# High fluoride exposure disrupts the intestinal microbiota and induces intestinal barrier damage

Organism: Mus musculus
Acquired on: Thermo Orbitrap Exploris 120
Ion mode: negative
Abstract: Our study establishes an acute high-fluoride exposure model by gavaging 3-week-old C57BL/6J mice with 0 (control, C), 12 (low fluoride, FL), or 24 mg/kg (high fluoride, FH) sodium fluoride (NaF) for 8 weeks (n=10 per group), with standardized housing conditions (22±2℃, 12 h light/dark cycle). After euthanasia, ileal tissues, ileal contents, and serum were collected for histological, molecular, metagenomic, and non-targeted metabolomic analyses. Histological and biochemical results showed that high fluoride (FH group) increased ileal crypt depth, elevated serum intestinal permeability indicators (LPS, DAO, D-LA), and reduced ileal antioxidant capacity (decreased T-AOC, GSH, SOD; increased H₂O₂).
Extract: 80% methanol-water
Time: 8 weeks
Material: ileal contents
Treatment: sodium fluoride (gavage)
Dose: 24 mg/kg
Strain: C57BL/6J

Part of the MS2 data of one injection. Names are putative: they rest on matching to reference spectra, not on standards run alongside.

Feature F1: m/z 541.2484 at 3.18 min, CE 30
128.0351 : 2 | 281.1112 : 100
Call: The ion is C22H38N4NaO10-. Another ion of the same compound would help confirm this. Estimated probability 0.96.
Peak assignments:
281.1112 = C11H18N2NaO5-

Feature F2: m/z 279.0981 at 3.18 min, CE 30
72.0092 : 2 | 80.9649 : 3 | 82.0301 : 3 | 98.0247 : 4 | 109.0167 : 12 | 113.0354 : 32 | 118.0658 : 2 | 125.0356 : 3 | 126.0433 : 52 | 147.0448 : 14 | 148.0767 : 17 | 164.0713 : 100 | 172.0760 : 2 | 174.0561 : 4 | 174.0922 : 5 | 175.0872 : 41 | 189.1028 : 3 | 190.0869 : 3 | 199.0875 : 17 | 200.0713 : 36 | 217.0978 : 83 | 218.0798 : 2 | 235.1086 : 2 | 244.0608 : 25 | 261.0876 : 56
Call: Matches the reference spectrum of Asp-Phe. Formula C13H16N2O5, ion [M-H]-, structure NC(CC(=O)O)C(=O)NC(Cc1ccccc1)C(=O)O. Regioisomers cannot be ruled out by MS2. (Organic acids and derivatives / Carboxylic acids and derivatives).
Peak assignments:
72.0092 = C2H2NO2-
82.0301 = C4H4NO-
98.0247 = C4H4NO2-
109.0167 = C5H3NO2-•
113.0354 = C4H5N2O2-
118.0658 = C8H8N-
125.0356 = C5H5N2O2-
126.0433 = C5H6N2O2-•
147.0448 = C9H7O2-
148.0767 = C9H10NO-
164.0713 = C9H10NO2-
172.0760 = C11H10NO-
174.0561 = C10H8NO2-
174.0922 = C11H12NO-
175.0872 = C10H11N2O-
189.1028 = C11H13N2O-
190.0869 = C11H12NO2-
199.0875 = C12H11N2O-
200.0713 = C12H10NO2-
217.0978 = C12H13N2O2-
244.0608 = C13H10NO4-
261.0876 = C13H13N2O4-

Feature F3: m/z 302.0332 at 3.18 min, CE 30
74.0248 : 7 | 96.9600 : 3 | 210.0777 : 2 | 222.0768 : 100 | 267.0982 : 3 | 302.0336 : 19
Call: C11H12NO7S-; most likely C11H13NO7S as [M-H]-. No structure assigned. Class: Carboxylic acids and derivatives. Estimated probability 0.99.
Peak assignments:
74.0248 = C2H4NO2-
222.0768 = C11H12NO4-
302.0336 = precursor

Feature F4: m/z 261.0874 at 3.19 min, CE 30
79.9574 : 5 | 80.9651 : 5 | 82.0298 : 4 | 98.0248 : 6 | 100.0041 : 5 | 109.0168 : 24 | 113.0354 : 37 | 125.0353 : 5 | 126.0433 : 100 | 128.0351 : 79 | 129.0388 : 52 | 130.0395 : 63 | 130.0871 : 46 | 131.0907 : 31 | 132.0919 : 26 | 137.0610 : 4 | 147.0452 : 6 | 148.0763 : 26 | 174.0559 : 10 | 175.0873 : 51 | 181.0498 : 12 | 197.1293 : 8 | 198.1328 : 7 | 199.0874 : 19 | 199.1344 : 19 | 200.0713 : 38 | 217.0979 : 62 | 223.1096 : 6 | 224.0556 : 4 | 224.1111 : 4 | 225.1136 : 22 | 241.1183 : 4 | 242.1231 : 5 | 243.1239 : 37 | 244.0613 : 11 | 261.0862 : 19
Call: The ion is C13H13N2O4-. Class: Carboxylic acids and derivatives. Estimated probability 0.97.
Peak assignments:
98.0248 = C4H4NO2-
100.0041 = C3H2NO3-
109.0168 = C5H3NO2-•
113.0354 = C4H5N2O2-
125.0353 = C5H5N2O2-
126.0433 = C5H6N2O2-•
128.0351 = C5H6NO3-
147.0452 = C9H7O2-
148.0763 = C9H10NO-
174.0559 = C10H8NO2-
175.0873 = C10H11N2O-
181.0498 = C9H9O4-
199.0874 = C12H11N2O-
200.0713 = C12H10NO2-
217.0979 = C12H13N2O2-
244.0613 = C13H10NO4-
261.0862 = precursor

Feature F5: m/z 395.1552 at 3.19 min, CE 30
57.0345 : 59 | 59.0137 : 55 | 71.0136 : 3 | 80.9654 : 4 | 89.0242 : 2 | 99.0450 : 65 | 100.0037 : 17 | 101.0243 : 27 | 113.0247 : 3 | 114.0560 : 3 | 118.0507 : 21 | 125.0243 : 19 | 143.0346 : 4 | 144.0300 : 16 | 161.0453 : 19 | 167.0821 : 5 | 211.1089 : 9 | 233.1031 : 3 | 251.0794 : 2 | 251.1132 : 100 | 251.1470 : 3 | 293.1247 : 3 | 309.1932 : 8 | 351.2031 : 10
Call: C16H27O11-; most likely C16H28O11 as [M-H]-. No structure assigned. Estimated probability 0.96.
Peak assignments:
57.0345 = C3H5O-
59.0137 = C2H3O2-
99.0450 = C5H7O2-
101.0243 = C4H5O3-
125.0243 = C6H5O3-
161.0453 = C6H9O5-
251.1132 = C10H19O7-
Chance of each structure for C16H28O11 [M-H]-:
CC(O)C(C)OC1OC(COC(=O)CC(C)(O)CC(=O)O)C(O)C(O)C1O (in silico) (12%)
not listed (88%)

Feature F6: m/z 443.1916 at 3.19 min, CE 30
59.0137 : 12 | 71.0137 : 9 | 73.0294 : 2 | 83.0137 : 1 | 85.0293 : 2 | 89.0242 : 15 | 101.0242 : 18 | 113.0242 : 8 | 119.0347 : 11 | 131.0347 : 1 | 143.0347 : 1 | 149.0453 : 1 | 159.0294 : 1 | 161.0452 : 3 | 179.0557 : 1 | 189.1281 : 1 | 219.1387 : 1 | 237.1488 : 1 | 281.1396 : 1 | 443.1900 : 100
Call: The ion is C21H31O10-. Class: Prenol lipids. Estimated probability 1.00.
Peak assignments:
59.0137 = C2H3O2-
71.0137 = C3H3O2-
73.0294 = C3H5O2-
83.0137 = C4H3O2-
85.0293 = C4H5O2-
89.0242 = C3H5O3-
101.0242 = C4H5O3-
113.0242 = C5H5O3-
119.0347 = C4H7O4-
131.0347 = C5H7O4-
143.0347 = C6H7O4-
149.0453 = C5H9O5-
161.0452 = C6H9O5-
179.0557 = C6H11O6-
219.1387 = C14H19O2-
237.1488 = C14H21O3-
443.1900 = precursor

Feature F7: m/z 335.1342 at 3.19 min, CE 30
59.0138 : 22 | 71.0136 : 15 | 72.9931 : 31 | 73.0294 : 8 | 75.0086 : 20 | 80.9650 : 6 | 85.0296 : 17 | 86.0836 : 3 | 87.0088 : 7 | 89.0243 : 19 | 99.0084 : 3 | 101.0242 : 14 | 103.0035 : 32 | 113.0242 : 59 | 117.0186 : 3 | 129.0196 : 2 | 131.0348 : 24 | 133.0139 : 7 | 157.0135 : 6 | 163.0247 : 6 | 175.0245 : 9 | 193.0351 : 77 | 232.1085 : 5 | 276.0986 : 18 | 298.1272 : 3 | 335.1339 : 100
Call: C14H23O9-; most likely C14H24O9 as [M-H]-. No structure assigned. Estimated probability 0.99.
Peak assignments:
59.0138 = C2H3O2-
71.0136 = C3H3O2-
72.9931 = C2HO3-
73.0294 = C3H5O2-
75.0086 = C2H3O3-
85.0296 = C4H5O2-
87.0088 = C3H3O3-
89.0243 = C3H5O3-
101.0242 = C4H5O3-
103.0035 = C3H3O4-
113.0242 = C5H5O3-
131.0348 = C5H7O4-
133.0139 = C4H5O5-
157.0135 = C6H5O5-
163.0247 = C5H7O6-
175.0245 = C6H7O6-
193.0351 = C6H9O7-
335.1339 = precursor

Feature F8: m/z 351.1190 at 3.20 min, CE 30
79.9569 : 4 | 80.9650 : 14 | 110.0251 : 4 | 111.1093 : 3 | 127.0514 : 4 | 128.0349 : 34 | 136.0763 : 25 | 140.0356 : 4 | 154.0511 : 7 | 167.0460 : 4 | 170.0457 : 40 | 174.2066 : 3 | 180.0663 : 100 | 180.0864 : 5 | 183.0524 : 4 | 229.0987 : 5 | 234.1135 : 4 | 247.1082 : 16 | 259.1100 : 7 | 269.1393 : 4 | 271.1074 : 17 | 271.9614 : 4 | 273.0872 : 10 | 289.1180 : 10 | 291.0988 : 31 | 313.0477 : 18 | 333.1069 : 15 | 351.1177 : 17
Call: The ion is C16H19N2O7-. Class: Carboxylic acids and derivatives. Estimated probability 1.00.
Peak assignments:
110.0251 = C5H4NO2-
128.0349 = C5H6NO3-
136.0763 = C8H10NO-
154.0511 = C7H8NO3-
167.0460 = C7H7N2O3-
170.0457 = C7H8NO4-
180.0663 = C9H10NO3-
180.0864 = C6H14NO5-
229.0987 = C13H13N2O2-
234.1135 = C13H16NO3-
247.1082 = C13H15N2O3-
271.1074 = C15H15N2O3-
273.0872 = C14H13N2O4-
289.1180 = C15H17N2O4-
291.0988 = C14H15N2O5-
351.1177 = precursor

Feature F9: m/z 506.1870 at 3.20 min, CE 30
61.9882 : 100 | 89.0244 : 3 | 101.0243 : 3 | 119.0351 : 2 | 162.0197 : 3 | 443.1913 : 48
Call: Level 4: C21H32NO13-.

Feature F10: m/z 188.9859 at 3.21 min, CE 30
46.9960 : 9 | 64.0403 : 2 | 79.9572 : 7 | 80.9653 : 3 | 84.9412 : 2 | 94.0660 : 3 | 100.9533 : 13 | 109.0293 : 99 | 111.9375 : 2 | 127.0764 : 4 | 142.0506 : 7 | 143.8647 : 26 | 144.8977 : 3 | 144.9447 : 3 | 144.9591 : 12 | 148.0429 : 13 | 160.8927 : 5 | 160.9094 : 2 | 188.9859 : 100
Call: C6H5O5S-; most likely C6H6O5S as [M-H]-. No structure assigned. Estimated probability 1.00.
Peak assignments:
109.0293 = C6H5O2-
144.9591 = C4HO4S-
188.9859 = precursor
Chance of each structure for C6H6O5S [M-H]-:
Pyrocatechol sulfate, O=S(=O)(O)Oc1ccccc1O (32%)
Quinol sulfate, O=S(=O)(O)Oc1ccc(O)cc1 (6%)
1-hydroxy-4-oxocyclohexa-2,5-diene-1-sulfonic acid, O=C1C=CC(O)(S(=O)(=O)O)C=C1 (4%)
not listed (58%)

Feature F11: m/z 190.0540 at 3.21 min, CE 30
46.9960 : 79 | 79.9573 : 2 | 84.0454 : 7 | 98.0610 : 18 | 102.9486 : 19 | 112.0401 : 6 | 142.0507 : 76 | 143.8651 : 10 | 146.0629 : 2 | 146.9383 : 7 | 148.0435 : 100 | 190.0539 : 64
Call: [M-H]- of N-acetyl-dl-methionine (C7H13NO3S); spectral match. CSCCC(N=C(C)O)C(=O)O.
Peak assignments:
46.9960 = CH3S-
84.0454 = C4H6NO-
98.0610 = C5H8NO-
112.0401 = C5H6NO2-
142.0507 = C6H8NO3-
148.0435 = C5H10NO2S-
190.0539 = precursor

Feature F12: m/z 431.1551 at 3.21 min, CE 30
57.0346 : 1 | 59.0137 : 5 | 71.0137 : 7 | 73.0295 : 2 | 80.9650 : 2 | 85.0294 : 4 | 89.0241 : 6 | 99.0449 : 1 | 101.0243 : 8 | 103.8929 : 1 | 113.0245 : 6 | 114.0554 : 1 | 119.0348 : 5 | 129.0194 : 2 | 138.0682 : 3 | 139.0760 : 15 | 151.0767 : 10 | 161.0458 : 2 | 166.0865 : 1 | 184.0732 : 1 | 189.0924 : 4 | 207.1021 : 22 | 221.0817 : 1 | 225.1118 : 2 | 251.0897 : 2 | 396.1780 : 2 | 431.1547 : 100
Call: C19H27O11-; most likely C19H28O11 as [M-H]-. No structure assigned. Estimated probability 0.97.
Peak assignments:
57.0346 = C3H5O-
59.0137 = C2H3O2-
71.0137 = C3H3O2-
73.0295 = C3H5O2-
85.0294 = C4H5O2-
89.0241 = C3H5O3-
99.0449 = C5H7O2-
101.0243 = C4H5O3-
113.0245 = C5H5O3-
119.0348 = C4H7O4-
129.0194 = C5H5O4-
138.0682 = C8H10O2-•
139.0760 = C8H11O2-
151.0767 = C9H11O2-
161.0458 = C6H9O5-
189.0924 = C12H13O2-
207.1021 = C12H15O3-
221.0817 = C12H13O4-
225.1118 = C12H17O4-
431.1547 = precursor
